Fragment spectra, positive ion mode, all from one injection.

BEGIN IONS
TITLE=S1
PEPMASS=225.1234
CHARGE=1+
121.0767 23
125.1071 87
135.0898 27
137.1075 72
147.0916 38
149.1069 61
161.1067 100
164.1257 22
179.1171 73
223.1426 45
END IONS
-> C11H17N2O3+; most likely C11H16N2O3 as [M+H]+. No structure assigned. Confidence 0.86. RT = 2.4 min.
Peaks: 121.0767 C7H9N2+; 125.1071 C7H13N2+; 137.1075 C8H13N2+ loss of C3H4O3; 147.0916 C9H11N2+ loss of C2H6O3; 149.1069 C9H13N2+ loss of C2H4O3; 161.1067 C10H13N2+ loss of CH2O2 + H2O; 179.1171 C10H15N2O+ loss of CH2O2

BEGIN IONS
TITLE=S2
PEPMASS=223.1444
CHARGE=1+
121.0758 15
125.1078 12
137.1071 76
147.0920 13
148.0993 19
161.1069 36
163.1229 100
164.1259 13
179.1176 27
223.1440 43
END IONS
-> Best ion formula, uncertain: C12H19N2O2+. Confidence 0.66. RT = 2.4 min.
Peaks: 121.0758 C7H9N2+; 125.1078 C7H13N2+ loss of C5H6O2; 137.1071 C8H13N2+ loss of C4H6O2; 147.0920 C9H11N2+ loss of C3H8O2; 148.0993 C9H12N2+•; 161.1069 C10H13N2+ loss of C2H6O2; 163.1229 C10H15N2+ loss of C2H4O2; 179.1176 C10H15N2O+ loss of C2H4O; 223.1440 C12H19N2O2+ (precursor)

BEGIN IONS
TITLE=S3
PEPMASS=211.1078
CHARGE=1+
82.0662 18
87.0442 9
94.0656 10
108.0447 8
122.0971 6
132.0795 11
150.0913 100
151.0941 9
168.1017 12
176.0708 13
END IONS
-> C10H15N2O3+; most likely C10H14N2O3 as [M+H]+. No structure assigned. Confidence 1.00. RT = 2.5 min.
Peaks: 87.0442 C4H7O2+; 94.0656 C6H8N+; 108.0447 C6H6NO+; 122.0971 C8H12N+ loss of C2H3NO3; 150.0913 C9H12NO+ loss of CH3NO2; 168.1017 C9H14NO2+ loss of HNCO; 176.0708 C10H10NO2+ loss of H2O + NH3

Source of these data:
Species: Solanum tuberosum
Mass spectrometer: maXis
Preparation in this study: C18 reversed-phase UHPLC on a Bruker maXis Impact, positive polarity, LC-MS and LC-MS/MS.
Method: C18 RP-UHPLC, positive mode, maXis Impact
Title: Food potato 2018
